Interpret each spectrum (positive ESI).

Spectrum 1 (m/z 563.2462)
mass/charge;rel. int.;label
135.044;52;C8H7O2+
315.086;163;
315.192;269;C18H28NaO3+
477.245;407;C24H38NaO8+
519.256;999;C26H40NaO9+
563.244;280;C27H40NaO11+ (precursor)
Identity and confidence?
Likely formula C27H40O11 ([M+Na]+, ion C27H40NaO11+). (p = 0.92). RT 11.2 min.

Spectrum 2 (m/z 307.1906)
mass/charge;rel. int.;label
81.069;227;C6H9+
83.049;245;C5H7O+
93.070;613;C7H9+
95.085;241;C7H11+
107.085;168;C8H11+
119.085;394;C9H11+
121.101;904;C9H13+
123.080;175;C8H11O+
133.101;202;C10H13+
135.080;376;C9H11O+
139.111;208;C9H15O+
145.101;373;C11H13+
147.080;250;C10H11O+
157.101;187;C12H13+
159.080;202;C11H11O+
159.117;747;C12H15+
161.096;180;C11H13O+
169.101;286;
171.117;318;C13H15+
173.096;300;C12H13O+
177.091;455;C11H13O2+
177.127;323;C12H17O+
185.132;339;C14H17+
187.111;612;C13H15O+
189.127;173;C13H17O+
198.103;186;
203.143;529;C14H19O+
205.122;302;C13H17O2+
213.127;489;C15H17O+
215.107;171;
229.159;999;C16H21O+
231.137;218;C15H19O2+
233.117;361;C14H17O3+
243.174;208;C17H23O+
261.185;246;C17H25O2+
271.169;208;C18H23O2+
Best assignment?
Composition C18H27O4+; not identified further. (p = 1.00). RT 11.3 min.

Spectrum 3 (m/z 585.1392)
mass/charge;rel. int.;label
151.038;111;C8H7O3+
299.091;219;C17H15O5+
365.066;61;
401.066;84;
415.080;58;C24H15O7+
417.097;129;C24H17O7+
552.105;47;
567.128;999;C32H23O10+
What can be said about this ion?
Likely formula C32H24O11 ([M+H]+, ion C32H25O11+). (p = 0.91). RT 11.4 min.

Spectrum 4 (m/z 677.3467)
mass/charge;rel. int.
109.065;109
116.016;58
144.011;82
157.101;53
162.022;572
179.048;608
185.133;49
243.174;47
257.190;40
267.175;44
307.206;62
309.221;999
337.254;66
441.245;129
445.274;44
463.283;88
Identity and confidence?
No confident match or formula. RT 11.5 min.

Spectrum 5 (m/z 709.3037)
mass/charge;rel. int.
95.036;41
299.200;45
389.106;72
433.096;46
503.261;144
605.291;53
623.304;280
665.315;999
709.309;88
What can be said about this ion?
Unknown. RT 11.5 min.

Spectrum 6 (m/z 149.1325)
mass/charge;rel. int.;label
81.069;999;C6H9+
91.054;549;C7H7+
93.069;955;C7H9+
95.049;377;
95.085;218;C7H11+
105.045;92;
105.069;116;C8H9+
107.049;118;
107.085;591;C8H11+
109.064;76;
121.028;50;
121.039;52;
121.101;126;C9H13+
149.132;149;C11H17+ (precursor)
Best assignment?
Composition C11H17+; not identified further. (p = 1.00). RT 11.5 min.

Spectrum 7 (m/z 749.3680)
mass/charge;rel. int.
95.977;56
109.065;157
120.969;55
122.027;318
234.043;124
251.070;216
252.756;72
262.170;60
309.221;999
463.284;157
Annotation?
Not annotated. RT 11.6 min.

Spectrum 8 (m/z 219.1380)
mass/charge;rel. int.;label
81.069;169;C6H9+
91.054;473;C7H7+
93.069;227;C7H9+
95.049;71;C6H7O+
95.085;149;C7H11+
103.054;177;C8H7+
105.069;714;C8H9+
107.085;137;C8H11+
117.069;572;C9H9+
119.085;621;C9H11+
121.064;133;C8H9O+
131.048;161;C9H7O+
131.085;894;C10H11+
133.101;387;C10H13+
143.085;129;C11H11+
144.094;130;C11H12+•
145.064;174;C10H9O+
145.101;723;C11H13+
147.116;999;C11H15+
149.059;298;C9H9O2+
153.069;74;C12H9+
155.085;114;C12H11+
157.100;82;C12H13+
158.109;184;C12H14+•
159.080;175;C11H11O+
159.116;311;C12H15+
163.075;216;C10H11O2+
168.093;180;C13H12+•
171.116;71;C13H15+
173.096;72;C12H13O+
173.132;824;C13H17+
183.116;153;C14H15+
186.103;77;
190.078;106;
191.085;517;
201.127;266;C14H17O+
What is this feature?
Composition C14H19O2+; not identified further. (p = 1.00). RT 11.6 min.

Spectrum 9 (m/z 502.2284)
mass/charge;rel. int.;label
85.028;47;C4H5O2+
97.028;58;C5H5O2+
127.039;80;C6H7O3+
145.049;42;C6H9O4+
147.116;330;C11H15+
149.059;90;C9H9O2+
149.132;244;C11H17+
159.028;50;C6H7O5+
173.133;133;C13H17+
191.143;61;C13H19O+
201.127;147;C14H17O+
219.138;999;C14H19O2+
237.149;175;
Which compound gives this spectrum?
Likely formula C23H32O11 ([M+NH4]+, ion C23H36NO11+). (p = 0.98). RT 11.6 min.

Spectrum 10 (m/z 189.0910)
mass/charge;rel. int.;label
91.054;199;C7H7+
95.049;99;C6H7O+
105.033;214;C7H5O+
105.069;194;C8H9+
107.049;999;C7H7O+
115.054;61;C9H7+
117.069;191;C9H9+
119.085;73;C9H11+
121.028;60;C7H5O2+
128.062;206;C10H8+•
133.064;196;C9H9O+
133.101;54;C10H13+
143.085;138;C11H11+
145.064;165;C10H9O+
147.080;85;C10H11O+
153.069;55;C12H9+
155.060;41;
161.095;68;C11H13O+
171.080;130;C12H11O+
189.091;47;C12H13O2+ (precursor)
Best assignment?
Composition C12H13O2+; not identified further. (p = 1.00). RT 11.6 min.

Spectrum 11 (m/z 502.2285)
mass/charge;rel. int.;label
85.028;48;C4H5O2+
127.039;59;C6H7O3+
147.116;297;C11H15+
149.132;208;C11H17+
173.132;104;C13H17+
175.148;56;C13H19+
191.143;72;C13H19O+
201.127;115;C14H17O+
207.138;63;C13H19O2+
219.138;999;C14H19O2+
237.148;218;C14H21O3+
What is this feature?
Likely formula C23H32O11 ([M+NH4]+, ion C23H36NO11+). (p = 0.98). RT 11.7 min.

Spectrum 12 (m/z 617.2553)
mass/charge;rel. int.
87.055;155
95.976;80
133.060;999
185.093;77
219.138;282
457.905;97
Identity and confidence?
No confident match or formula. RT 11.7 min.

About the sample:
Source: Sorghum bicolor
Acquired on: Orbitrap Fusion
Method: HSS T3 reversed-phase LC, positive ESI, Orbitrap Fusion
Material: root
Strain: accession PI29
Title: Sorghum Root Metabolomics
Accession: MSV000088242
